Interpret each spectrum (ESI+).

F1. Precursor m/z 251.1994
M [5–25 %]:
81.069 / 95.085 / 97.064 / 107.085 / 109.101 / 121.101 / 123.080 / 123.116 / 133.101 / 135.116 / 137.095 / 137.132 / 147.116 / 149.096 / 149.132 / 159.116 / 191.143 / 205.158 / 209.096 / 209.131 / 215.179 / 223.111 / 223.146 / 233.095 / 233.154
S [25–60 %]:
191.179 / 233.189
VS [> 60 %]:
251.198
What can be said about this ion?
Likely formula C16H26O2 ([M+H]+, ion C16H27O2+). Confidence 0.94. Observed at 9.1 min.
Annotated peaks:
- 251.198 C16H27O2+ precursor
- 233.189 C16H25O+ loss of H2O
- 215.179 C16H23+ loss of 2 H2O
- 205.158 C14H21O+ loss of C2H6O
- 191.179 C14H23+ loss of C2H4O2
- 149.132 C11H17+ loss of C5H10O2
- 149.096 C10H13O+ loss of C6H14O
- 147.116 C11H15+ loss of C5H12O2
- 137.132 C10H17+ loss of C6H10O2
- 137.095 C9H13O+ loss of C7H14O
- 135.116 C10H15+ loss of C6H12O2
- 133.101 C10H13+ loss of C6H14O2
- 123.116 C9H15+ loss of C7H12O2
- 123.080 C8H11O+ loss of C8H16O
- 121.101 C9H13+ loss of C7H14O2
- 109.101 C8H13+ loss of C8H14O2
- 107.085 C8H11+ loss of C8H16O2
- 97.064 C6H9O+ loss of C10H18O
- 95.085 C7H11+ loss of C9H16O2
- 81.069 C6H9+ loss of C10H18O2
Ranked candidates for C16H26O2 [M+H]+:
- Sclareolide, CC1(C)CCCC2(C)C1CCC1(C)OC(=O)CC12: 22%
- not listed: 78%

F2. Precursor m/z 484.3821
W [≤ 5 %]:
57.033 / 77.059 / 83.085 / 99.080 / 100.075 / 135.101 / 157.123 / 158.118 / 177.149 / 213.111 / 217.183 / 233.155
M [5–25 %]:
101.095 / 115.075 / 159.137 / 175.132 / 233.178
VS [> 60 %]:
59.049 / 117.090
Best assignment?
Likely formula C24H50O8 ([M+NH4]+, ion C24H54NO8+). Class: Organooxygen compounds. Confidence 0.96. Observed at 9.0 min.
Annotated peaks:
- 175.132 C9H19O3+
- 159.137 C9H19O2+
- 117.090 C6H13O2+
- 115.075 C6H11O2+
- 101.095 C6H13O+
- 99.080 C6H11O+
- 59.049 C3H7O+
- 57.033 C3H5O+
Ranked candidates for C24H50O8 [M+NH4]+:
- CCCOC(C)COC(C)COC(C)COC(C)COC(C)COC(C)COC(C)CO: 33%
- CC(O)COC(C)COC(C)COC(C)COC(C)COC(C)COC(C)COC(C)C (in silico): 13%
- not listed: 54%

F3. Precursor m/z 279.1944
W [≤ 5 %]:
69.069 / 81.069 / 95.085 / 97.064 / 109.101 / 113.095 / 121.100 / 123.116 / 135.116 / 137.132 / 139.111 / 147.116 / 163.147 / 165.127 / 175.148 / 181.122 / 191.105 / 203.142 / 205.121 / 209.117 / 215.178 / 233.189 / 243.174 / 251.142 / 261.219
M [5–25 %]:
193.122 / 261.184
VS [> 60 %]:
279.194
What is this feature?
The ion is C17H27O3+. Confidence 0.99. Observed at 9.0 min.
Annotated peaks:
- 279.194 C17H27O3+ precursor
- 261.184 C17H25O2+ loss of H2O
- 243.174 C17H23O+ loss of 2 H2O
- 233.189 C16H25O+ loss of CH2O2
- 215.178 C16H23+ loss of CH2O2 + H2O
- 209.117 C12H17O3+ loss of C5H10
- 205.121 C13H17O2+ loss of C4H10O
- 203.142 C14H19O+ loss of C3H8O2
- 193.122 C12H17O2+ loss of C5H10O
- 181.122 C11H17O2+ loss of C6H10O
- 175.148 C13H19+ loss of C4H8O3
- 165.127 C11H17O+ loss of C6H10O2
- 163.147 C12H19+ loss of C5H8O3
- 147.116 C11H15+ loss of C6H12O3
- 139.111 C9H15O+ loss of C8H12O2
- 137.132 C10H17+ loss of C7H10O3
- 135.116 C10H15+ loss of C7H12O3
- 123.116 C9H15+ loss of C8H12O3
- 121.100 C9H13+ loss of C8H14O3
- 113.095 C7H13O+ loss of C10H14O2
- 109.101 C8H13+ loss of C9H14O3
- 97.064 C6H9O+ loss of C11H18O2
- 95.085 C7H11+ loss of C10H16O3
- 81.069 C6H9+ loss of C11H18O3
- 69.069 C5H9+

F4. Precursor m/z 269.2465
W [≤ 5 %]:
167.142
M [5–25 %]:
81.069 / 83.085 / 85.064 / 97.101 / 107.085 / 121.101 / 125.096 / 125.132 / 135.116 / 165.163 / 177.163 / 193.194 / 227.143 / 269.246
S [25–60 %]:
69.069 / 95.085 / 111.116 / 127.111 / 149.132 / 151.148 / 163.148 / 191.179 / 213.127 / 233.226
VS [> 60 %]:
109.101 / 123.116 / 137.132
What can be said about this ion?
Likely formula C17H32O2 ([M+H]+, ion C17H33O2+). Confidence 0.83. Observed at 9.7 min.
Annotated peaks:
- 269.246 C17H33O2+ precursor
- 233.226 C17H29+ loss of 2 H2O
- 193.194 C14H25+ loss of C3H8O2
- 191.179 C14H23+ loss of C3H10O2
- 167.142 C11H19O+ loss of C6H14O
- 165.163 C12H21+ loss of C5H12O2
- 151.148 C11H19+ loss of C6H14O2
- 137.132 C10H17+ loss of C7H16O2
- 135.116 C10H15+ loss of C7H18O2
- 127.111 C8H15O+ loss of C9H18O
- 125.132 C9H17+ loss of C8H16O2
- 125.096 C8H13O+ loss of C9H20O
- 123.116 C9H15+ loss of C8H18O2
- 121.101 C9H13+ loss of C8H20O2
- 111.116 C8H15+ loss of C9H18O2
- 109.101 C8H13+ loss of C9H20O2
- 107.085 C8H11+ loss of C9H22O2
- 97.101 C7H13+ loss of C10H20O2
- 95.085 C7H11+ loss of C10H22O2
- 85.064 C5H9O+ loss of C12H24O
- 83.085 C6H11+ loss of C11H22O2
- 81.069 C6H9+ loss of C11H24O2
- 69.069 C5H9+

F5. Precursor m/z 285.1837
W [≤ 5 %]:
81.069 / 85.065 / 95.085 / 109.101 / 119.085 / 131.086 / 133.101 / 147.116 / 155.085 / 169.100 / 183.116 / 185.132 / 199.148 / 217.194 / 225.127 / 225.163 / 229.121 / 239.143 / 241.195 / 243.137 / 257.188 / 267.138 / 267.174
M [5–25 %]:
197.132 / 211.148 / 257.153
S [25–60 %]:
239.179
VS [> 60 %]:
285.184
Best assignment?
The ion is C19H25O2+. Confidence 1.00. Observed at 8.8 min.
Annotated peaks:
- 285.184 C19H25O2+ precursor
- 267.174 C19H23O+ loss of H2O
- 257.153 C17H21O2+ loss of C2H4
- 243.137 C16H19O2+ loss of C3H6
- 239.179 C18H23+ loss of CH2O2
- 239.143 C17H19O+ loss of C2H6O
- 229.121 C15H17O2+ loss of C4H8
- 225.127 C16H17O+ loss of C3H8O
- 211.148 C16H19+ loss of C3H6O2
- 197.132 C15H17+ loss of C4H8O2
- 183.116 C14H15+ loss of C5H10O2
- 109.101 C8H13+ loss of C11H12O2
- 95.085 C7H11+ loss of C12H14O2

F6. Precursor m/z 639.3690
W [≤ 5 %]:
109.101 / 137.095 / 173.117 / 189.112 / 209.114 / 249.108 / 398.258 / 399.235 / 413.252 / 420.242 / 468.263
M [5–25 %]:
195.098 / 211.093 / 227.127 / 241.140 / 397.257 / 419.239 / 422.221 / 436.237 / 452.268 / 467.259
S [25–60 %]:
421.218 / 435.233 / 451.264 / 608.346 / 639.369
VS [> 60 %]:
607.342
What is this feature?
Likely formula C32H56O11 ([M+Na]+, ion C32H56NaO11+). Confidence 0.94. Observed at 9.7 min.
Annotated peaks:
- 639.369 C32H56NaO11+ precursor
- 607.342 C31H52NaO10+ loss of CH4O
- 467.259 C23H40NaO8+ loss of C9H16O3
- 451.264 C23H40NaO7+ loss of C9H16O4
- 435.233 C22H36NaO7+
- 421.218 C21H34NaO7+
- 419.239 C22H36NaO6+
- 397.257 C22H37O6+
- 241.140 C11H22NaO4+
- 227.127 C12H19O4+
- 211.093 C9H16NaO4+
- 209.114 C10H18NaO3+
- 195.098 C9H16NaO3+

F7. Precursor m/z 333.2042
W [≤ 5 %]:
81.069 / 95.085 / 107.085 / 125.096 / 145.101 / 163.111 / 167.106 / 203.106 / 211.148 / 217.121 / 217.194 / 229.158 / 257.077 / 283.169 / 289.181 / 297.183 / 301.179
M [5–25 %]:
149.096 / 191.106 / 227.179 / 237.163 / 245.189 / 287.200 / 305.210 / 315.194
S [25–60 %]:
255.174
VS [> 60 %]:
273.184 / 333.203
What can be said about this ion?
The ion is C20H29O4+. Confidence 1.00. Observed at 8.6 min.
Annotated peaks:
- 333.203 C20H29O4+ precursor
- 315.194 C20H27O3+ loss of H2O
- 305.210 C19H29O3+ loss of CO
- 301.179 C19H25O3+ loss of CH4O
- 287.200 C19H27O2+ loss of CH2O2
- 273.184 C18H25O2+ loss of C2H4O2
- 255.174 C18H23O+ loss of C2H6O3
- 245.189 C17H25O+ loss of C3H4O3
- 237.163 C18H21+ loss of C2H8O4
- 229.158 C16H21O+ loss of C4H8O3
- 227.179 C17H23+ loss of C3H6O4
- 211.148 C16H19+ loss of C4H10O4
- 191.106 C12H15O2+ loss of C8H14O2
- 149.096 C10H13O+ loss of C10H16O3

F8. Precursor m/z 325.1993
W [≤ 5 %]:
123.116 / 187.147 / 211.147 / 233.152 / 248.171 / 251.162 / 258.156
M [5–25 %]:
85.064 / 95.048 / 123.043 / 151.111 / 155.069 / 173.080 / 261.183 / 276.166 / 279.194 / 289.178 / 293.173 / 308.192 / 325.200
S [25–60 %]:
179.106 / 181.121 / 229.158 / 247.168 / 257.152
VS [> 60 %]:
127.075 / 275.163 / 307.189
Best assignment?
The ion is C18H29O5+. Confidence 1.00. Observed at 9.3 min.
Annotated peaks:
- 325.200 C18H29O5+ precursor
- 307.189 C18H27O4+ loss of H2O
- 293.173 C17H25O4+ loss of CH4O
- 289.178 C18H25O3+ loss of 2 H2O
- 279.194 C17H27O3+ loss of CH2O2
- 275.163 C17H23O3+ loss of CH6O2
- 261.183 C17H25O2+ loss of CH2O2 + H2O
- 257.152 C17H21O2+ loss of CH8O3
- 247.168 C16H23O2+ loss of C2H6O3
- 233.152 C15H21O2+ loss of C3H8O3
- 229.158 C16H21O+ loss of C2H8O4
- 181.121 C11H17O2+ loss of C7H12O3
- 179.106 C11H15O2+ loss of C7H14O3
- 173.080 C8H13O4+ loss of C10H16O
- 155.069 C8H11O3+ loss of C10H18O2
- 151.111 C10H15O+ loss of C8H14O4
- 127.075 C7H11O2+ loss of C11H18O3
- 123.116 C9H15+
- 123.043 C7H7O2+
- 95.048 C6H7O+
- 85.064 C5H9O+

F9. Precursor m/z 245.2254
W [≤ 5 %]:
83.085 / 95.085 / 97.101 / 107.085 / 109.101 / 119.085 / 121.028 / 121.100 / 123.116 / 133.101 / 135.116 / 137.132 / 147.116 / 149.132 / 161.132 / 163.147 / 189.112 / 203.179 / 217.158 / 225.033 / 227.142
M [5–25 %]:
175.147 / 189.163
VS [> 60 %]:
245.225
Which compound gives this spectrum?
The ion is C18H29+. Confidence 0.99. Observed at 8.7 min.
Annotated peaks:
- 245.225 C18H29+ precursor
- 203.179 C15H23+ loss of C3H6
- 189.163 C14H21+ loss of C4H8
- 175.147 C13H19+ loss of C5H10
- 163.147 C12H19+ loss of C6H10
- 161.132 C12H17+ loss of C6H12
- 149.132 C11H17+ loss of C7H12
- 147.116 C11H15+ loss of C7H14
- 137.132 C10H17+ loss of C8H12
- 135.116 C10H15+ loss of C8H14
- 133.101 C10H13+ loss of C8H16
- 123.116 C9H15+ loss of C9H14
- 121.100 C9H13+ loss of C9H16
- 119.085 C9H11+ loss of C9H18
- 109.101 C8H13+ loss of C10H16
- 107.085 C8H11+ loss of C10H18
- 97.101 C7H13+ loss of C11H16
- 95.085 C7H11+ loss of C11H18
- 83.085 C6H11+ loss of C12H18

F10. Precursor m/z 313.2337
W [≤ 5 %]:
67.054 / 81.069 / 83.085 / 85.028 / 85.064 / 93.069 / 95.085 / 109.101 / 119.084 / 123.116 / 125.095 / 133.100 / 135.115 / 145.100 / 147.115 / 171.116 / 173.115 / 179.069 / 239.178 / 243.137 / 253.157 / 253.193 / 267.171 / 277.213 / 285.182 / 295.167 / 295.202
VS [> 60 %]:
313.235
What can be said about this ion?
Likely formula C16H34O4 ([M+Na]+, ion C16H34NaO4+). Another ion of the same compound would help confirm this. Confidence 0.93. Observed at 9.5 min.
Annotated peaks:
- 313.235 C16H34NaO4+ precursor
- 147.115 C11H15+ loss of C5H19NaO4
- 133.100 C10H13+ loss of C6H21NaO4
- 125.095 C8H13O+ loss of C8H21NaO3
- 123.116 C9H15+ loss of C7H19NaO4
- 119.084 C9H11+ loss of C7H23NaO4
- 109.101 C8H13+
- 95.085 C7H11+
- 93.069 C7H9+
- 85.064 C5H9O+
- 85.028 C4H5O2+
- 83.085 C6H11+
- 81.069 C6H9+
- 67.054 C5H7+

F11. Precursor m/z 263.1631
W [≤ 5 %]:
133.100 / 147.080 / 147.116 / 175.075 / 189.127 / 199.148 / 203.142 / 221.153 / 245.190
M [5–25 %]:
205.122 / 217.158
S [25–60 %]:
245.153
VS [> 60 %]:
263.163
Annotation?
The ion is C16H23O3+. Confidence 1.00. Observed at 9.0 min.
Annotated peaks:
- 263.163 C16H23O3+ precursor
- 245.153 C16H21O2+ loss of H2O
- 217.158 C15H21O+ loss of CH2O2
- 205.122 C13H17O2+ loss of C3H6O
- 203.142 C14H19O+ loss of C2H4O2
- 189.127 C13H17O+ loss of C3H6O2
- 147.080 C10H11O+ loss of C6H12O2

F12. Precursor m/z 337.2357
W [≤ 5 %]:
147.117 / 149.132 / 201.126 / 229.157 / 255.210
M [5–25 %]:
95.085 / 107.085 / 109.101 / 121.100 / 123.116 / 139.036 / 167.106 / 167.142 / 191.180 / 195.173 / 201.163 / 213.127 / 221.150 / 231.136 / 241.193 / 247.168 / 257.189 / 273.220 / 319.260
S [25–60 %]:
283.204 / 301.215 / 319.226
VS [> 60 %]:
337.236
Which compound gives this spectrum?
The ion is C20H33O4+. Confidence 1.00. Observed at 9.4 min.
Annotated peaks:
- 337.236 C20H33O4+ precursor
- 319.226 C20H31O3+ loss of H2O
- 301.215 C20H29O2+ loss of 2 H2O
- 283.204 C20H27O+ loss of 3 H2O
- 273.220 C19H29O+ loss of CH2O2 + H2O
- 257.189 C18H25O+ loss of C2H8O3
- 255.210 C19H27+ loss of CH6O4
- 247.168 C16H23O2+ loss of C4H10O2
- 241.193 C18H25+ loss of C2H8O4
- 201.163 C15H21+ loss of C5H12O4
- 195.173 C13H23O+ loss of C7H10O3
- 167.142 C11H19O+ loss of C9H14O3
- 167.106 C10H15O2+ loss of C10H18O2
- 149.132 C11H17+ loss of C9H16O4
- 147.117 C11H15+ loss of C9H18O4
- 123.116 C9H15+
- 121.100 C9H13+
- 109.101 C8H13+
- 107.085 C8H11+
- 95.085 C7H11+

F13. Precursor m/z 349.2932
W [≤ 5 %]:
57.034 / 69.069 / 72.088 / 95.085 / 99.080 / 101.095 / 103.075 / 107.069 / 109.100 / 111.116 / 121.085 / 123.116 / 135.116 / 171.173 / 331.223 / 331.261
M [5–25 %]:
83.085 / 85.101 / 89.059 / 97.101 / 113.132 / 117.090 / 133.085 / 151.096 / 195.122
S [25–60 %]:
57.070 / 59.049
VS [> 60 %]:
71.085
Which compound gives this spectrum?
Likely formula C19H40O5 ([M+H]+, ion C19H41O5+). Confidence 0.99. Observed at 9.8 min.
Annotated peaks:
- 195.122 C8H19O5+ loss of C11H22
- 151.096 C6H15O4+ loss of C13H26O
- 117.090 C6H13O2+
- 113.132 C8H17+
- 103.075 C5H11O2+
- 97.101 C7H13+
- 85.101 C6H13+
- 83.085 C6H11+
- 71.085 C5H11+
- 59.049 C3H7O+
- 57.070 C4H9+

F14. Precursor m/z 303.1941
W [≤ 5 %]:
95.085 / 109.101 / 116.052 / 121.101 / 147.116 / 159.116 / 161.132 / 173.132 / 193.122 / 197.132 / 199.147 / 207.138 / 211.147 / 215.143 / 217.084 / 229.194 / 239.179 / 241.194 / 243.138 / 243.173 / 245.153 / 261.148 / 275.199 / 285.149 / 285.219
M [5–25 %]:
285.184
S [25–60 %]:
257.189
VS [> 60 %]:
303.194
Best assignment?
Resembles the [M+H]+ spectrum of Terrecyclic Acid (C=C1C(=O)CC2C3CCC(C(=O)O)C12CC3(C)C, m/z 249.1485); the precursor differs by +C4H6. That gives C19H26O3 ([M+H]+). The formula is firmer than the structure. Observed at 8.7 min.
Annotated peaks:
- 303.194 C19H27O3+ precursor
- 285.184 C19H25O2+ loss of H2O
- 275.199 C18H27O2+ loss of CO
- 257.189 C18H25O+ loss of CH2O2
- 243.173 C17H23O+ loss of C2H4O2
- 241.194 C18H25+ loss of CH2O3
- 239.179 C18H23+ loss of CH2O2 + H2O
- 229.194 C17H25+ loss of C2H2O3
- 215.143 C15H19O+ loss of C4H8O2
- 211.147 C16H19+ loss of C3H8O3
- 207.138 C13H19O2+ loss of C6H8O
- 199.147 C15H19+ loss of C4H8O3
- 197.132 C15H17+ loss of C4H10O3
- 173.132 C13H17+ loss of C6H10O3
- 161.132 C12H17+ loss of C7H10O3
- 159.116 C12H15+ loss of C7H12O3
- 147.116 C11H15+ loss of C8H12O3
- 121.101 C9H13+ loss of C10H14O3
- 95.085 C7H11+

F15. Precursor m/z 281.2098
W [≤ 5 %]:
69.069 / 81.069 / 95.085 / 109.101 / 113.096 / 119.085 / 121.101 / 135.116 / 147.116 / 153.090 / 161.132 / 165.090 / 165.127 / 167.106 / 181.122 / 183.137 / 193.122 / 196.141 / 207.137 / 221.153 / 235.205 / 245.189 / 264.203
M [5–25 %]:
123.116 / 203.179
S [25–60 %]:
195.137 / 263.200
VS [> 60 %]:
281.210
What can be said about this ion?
The ion is C17H29O3+. Confidence 1.00. Observed at 9.6 min.
Annotated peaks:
- 281.210 C17H29O3+ precursor
- 263.200 C17H27O2+ loss of H2O
- 245.189 C17H25O+ loss of 2 H2O
- 207.137 C13H19O2+ loss of C4H10O
- 203.179 C15H23+ loss of C2H6O3
- 195.137 C12H19O2+ loss of C5H10O
- 183.137 C11H19O2+ loss of C6H10O
- 165.090 C10H13O2+ loss of C7H16O
- 123.116 C9H15+ loss of C8H14O3
- 113.096 C7H13O+ loss of C10H16O2
- 95.085 C7H11+ loss of C10H18O3
- 69.069 C5H9+

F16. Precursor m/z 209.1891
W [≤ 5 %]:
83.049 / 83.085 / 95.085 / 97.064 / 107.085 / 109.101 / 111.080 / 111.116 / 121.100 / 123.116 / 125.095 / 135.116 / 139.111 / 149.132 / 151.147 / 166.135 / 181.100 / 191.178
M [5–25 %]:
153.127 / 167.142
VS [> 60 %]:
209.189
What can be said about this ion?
The ion is C14H25O+. Confidence 1.00. Observed at 9.5 min.
Annotated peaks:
- 209.189 C14H25O+ precursor
- 191.178 C14H23+ loss of H2O
- 167.142 C11H19O+ loss of C3H6
- 153.127 C10H17O+ loss of C4H8
- 151.147 C11H19+ loss of C3H6O
- 149.132 C11H17+ loss of C3H8O
- 139.111 C9H15O+ loss of C5H10
- 135.116 C10H15+ loss of C4H10O
- 125.095 C8H13O+ loss of C6H12
- 123.116 C9H15+ loss of C5H10O
- 121.100 C9H13+ loss of C5H12O
- 111.116 C8H15+ loss of C6H10O
- 111.080 C7H11O+ loss of C7H14
- 109.101 C8H13+ loss of C6H12O
- 107.085 C8H11+ loss of C6H14O
- 97.064 C6H9O+ loss of C8H16
- 95.085 C7H11+ loss of C7H14O
- 83.085 C6H11+ loss of C8H14O
- 83.049 C5H7O+ loss of C9H18

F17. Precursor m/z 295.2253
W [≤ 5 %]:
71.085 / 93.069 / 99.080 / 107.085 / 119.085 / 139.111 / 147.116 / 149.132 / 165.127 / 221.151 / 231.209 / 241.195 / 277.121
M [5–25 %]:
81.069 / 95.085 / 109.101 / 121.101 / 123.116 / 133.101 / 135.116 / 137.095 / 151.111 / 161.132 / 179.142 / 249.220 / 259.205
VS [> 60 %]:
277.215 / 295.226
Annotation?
Likely formula C18H30O3 ([M+H]+, ion C18H31O3+). Confidence 0.98. Observed at 9.0 min.
Annotated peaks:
- 295.226 C18H31O3+ precursor
- 277.215 C18H29O2+ loss of H2O
- 259.205 C18H27O+ loss of 2 H2O
- 249.220 C17H29O+ loss of CH2O2
- 241.195 C18H25+ loss of 3 H2O
- 231.209 C17H27+ loss of CH2O2 + H2O
- 179.142 C12H19O+ loss of C6H12O2
- 165.127 C11H17O+ loss of C7H14O2
- 161.132 C12H17+ loss of C6H14O3
- 151.111 C10H15O+ loss of C8H16O2
- 149.132 C11H17+ loss of C7H14O3
- 147.116 C11H15+ loss of C7H16O3
- 139.111 C9H15O+ loss of C9H16O2
- 137.095 C9H13O+ loss of C9H18O2
- 135.116 C10H15+ loss of C8H16O3
- 133.101 C10H13+ loss of C8H18O3
- 123.116 C9H15+ loss of C9H16O3
- 121.101 C9H13+ loss of C9H18O3
- 119.085 C9H11+ loss of C9H20O3
- 109.101 C8H13+ loss of C10H18O3
- 107.085 C8H11+ loss of C10H20O3
- 99.080 C6H11O+ loss of C12H20O2
- 95.085 C7H11+
- 93.069 C7H9+
- 81.069 C6H9+
- 71.085 C5H11+

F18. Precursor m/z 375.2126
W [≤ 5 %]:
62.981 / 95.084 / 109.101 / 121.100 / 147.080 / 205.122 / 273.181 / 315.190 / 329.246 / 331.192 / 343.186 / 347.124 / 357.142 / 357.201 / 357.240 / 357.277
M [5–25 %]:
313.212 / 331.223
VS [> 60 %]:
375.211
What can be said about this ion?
Likely formula C20H32O5 ([M+Na]+, ion C20H32NaO5+). Confidence 0.94. Observed at 8.8 min.
Annotated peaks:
- 375.211 C20H32NaO5+ precursor
- 357.201 C20H30NaO4+ loss of H2O
- 343.186 C19H28NaO4+ loss of CH4O
- 331.223 C19H32NaO3+ loss of CO2
- 313.212 C19H30NaO2+ loss of CH2O3
- 273.181 C16H26NaO2+ loss of C4H6O3
- 121.100 C9H13+
- 109.101 C8H13+
- 95.084 C7H11+
Ranked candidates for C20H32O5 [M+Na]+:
- Neorustmicin D, CCC1OC(=O)C(C)C(O)C(=O)CC(C)=CC(C)C(O)C(C)=CC1C: 15%
- Narbonolide, CCC1OC(=O)C(C)C(=O)C(C)C(O)C(C)CC(C)C(=O)C=CC1C: 8%
- Neorustmicin C, CCC1OC(=O)C(C)C(O)C(C)=CC(=O)CC(C)C(O)C(C)=CC1C: 7%
- not listed: 70%

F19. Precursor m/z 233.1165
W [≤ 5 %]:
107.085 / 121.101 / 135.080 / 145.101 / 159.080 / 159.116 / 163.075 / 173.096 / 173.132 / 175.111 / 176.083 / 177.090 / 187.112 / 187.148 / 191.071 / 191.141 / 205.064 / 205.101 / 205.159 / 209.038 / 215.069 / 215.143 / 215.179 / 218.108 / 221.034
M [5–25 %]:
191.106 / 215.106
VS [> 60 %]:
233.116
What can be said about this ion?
The ion is C14H17O3+. Confidence 1.00. Observed at 8.6 min.
Annotated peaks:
- 233.116 C14H17O3+ precursor
- 215.106 C14H15O2+ loss of H2O
- 191.106 C12H15O2+ loss of C2H2O
- 187.112 C13H15O+ loss of CH2O2
- 177.090 C11H13O2+ loss of C3H4O
- 175.111 C12H15O+ loss of C2H2O2
- 173.096 C12H13O+ loss of C2H4O2
- 163.075 C10H11O2+ loss of C4H6O
- 159.116 C12H15+ loss of C2H2O3
- 159.080 C11H11O+ loss of C3H6O2
- 145.101 C11H13+ loss of C3H4O3
- 135.080 C9H11O+ loss of C5H6O2
- 121.101 C9H13+ loss of C5H4O3
- 107.085 C8H11+ loss of C6H6O3

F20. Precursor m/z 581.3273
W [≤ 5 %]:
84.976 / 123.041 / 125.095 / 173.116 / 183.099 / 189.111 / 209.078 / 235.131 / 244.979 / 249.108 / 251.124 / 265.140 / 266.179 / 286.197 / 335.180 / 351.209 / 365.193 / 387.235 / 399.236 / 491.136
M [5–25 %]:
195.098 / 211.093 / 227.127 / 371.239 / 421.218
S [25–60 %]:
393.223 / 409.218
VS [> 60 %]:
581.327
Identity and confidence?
Likely formula C29H50O10 ([M+Na]+, ion C29H50NaO10+). Confidence 0.96. Observed at 8.8 min.
Annotated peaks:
- 581.327 C29H50NaO10+ precursor
- 421.218 C21H34NaO7+ loss of C8H16O3
- 409.218 C20H34NaO7+ loss of C9H16O3
- 399.236 C21H35O7+ loss of C8H15NaO3
- 393.223 C20H34NaO6+ loss of C9H16O4
- 387.235 C20H35O7+ loss of C9H15NaO3
- 371.239 C18H36NaO6+
- 249.108 C12H18NaO4+
- 227.127 C12H19O4+
- 211.093 C9H16NaO4+
- 195.098 C9H16NaO3+
- 189.111 C9H17O4+
- 183.099 C8H16NaO3+
- 173.116 C9H17O3+
- 125.095 C8H13O+
- 123.041 C5H8NaO2+

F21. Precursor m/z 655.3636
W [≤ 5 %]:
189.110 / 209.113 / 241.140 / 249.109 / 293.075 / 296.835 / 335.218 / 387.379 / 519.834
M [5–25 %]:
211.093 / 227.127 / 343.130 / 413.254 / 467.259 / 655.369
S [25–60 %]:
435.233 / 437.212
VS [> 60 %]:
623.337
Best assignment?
Likely formula C32H56O12 ([M+Na]+, ion C32H56NaO12+). Confidence 0.98. Observed at 9.3 min.
Annotated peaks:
- 655.369 C32H56NaO12+ precursor
- 623.337 C31H52NaO11+ loss of CH4O
- 467.259 C23H40NaO8+ loss of C9H16O4
- 437.212 C21H34NaO8+
- 435.233 C22H36NaO7+
- 335.218 C18H32NaO4+
- 227.127 C12H19O4+
- 211.093 C9H16NaO4+

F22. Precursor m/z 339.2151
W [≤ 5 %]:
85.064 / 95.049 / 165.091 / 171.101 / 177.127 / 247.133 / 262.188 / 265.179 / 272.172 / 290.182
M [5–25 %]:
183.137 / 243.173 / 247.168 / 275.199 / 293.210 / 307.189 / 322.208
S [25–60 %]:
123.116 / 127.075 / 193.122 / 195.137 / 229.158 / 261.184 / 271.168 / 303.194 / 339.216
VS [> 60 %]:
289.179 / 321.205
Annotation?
The ion is C19H31O5+. Confidence 1.00. Observed at 9.2 min.
Annotated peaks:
- 339.216 C19H31O5+ precursor
- 321.205 C19H29O4+ loss of H2O
- 307.189 C18H27O4+ loss of CH4O
- 303.194 C19H27O3+ loss of 2 H2O
- 293.210 C18H29O3+ loss of CH2O2
- 289.179 C18H25O3+ loss of CH6O2
- 275.199 C18H27O2+ loss of CH2O2 + H2O
- 271.168 C18H23O2+ loss of CH8O3
- 261.184 C17H25O2+ loss of C2H6O3
- 247.168 C16H23O2+ loss of C3H8O3
- 243.173 C17H23O+ loss of C2H8O4
- 229.158 C16H21O+ loss of C3H10O4
- 195.137 C12H19O2+ loss of C7H12O3
- 193.122 C12H17O2+ loss of C7H14O3
- 183.137 C11H19O2+ loss of C8H12O3
- 127.075 C7H11O2+
- 123.116 C9H15+
- 95.049 C6H7O+

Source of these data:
Source given for the study: environmental samples
Acquired on: LTQ Orbitrap Elite
Preparation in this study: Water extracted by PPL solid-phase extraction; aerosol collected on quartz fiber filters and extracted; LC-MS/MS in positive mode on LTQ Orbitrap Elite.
Site: Border Field
Latitude and longitude as deposited: 32.54 N, 117.12 W
Setting: coastal air
Method: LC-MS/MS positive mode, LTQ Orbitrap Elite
Material: aerosol
Dataset: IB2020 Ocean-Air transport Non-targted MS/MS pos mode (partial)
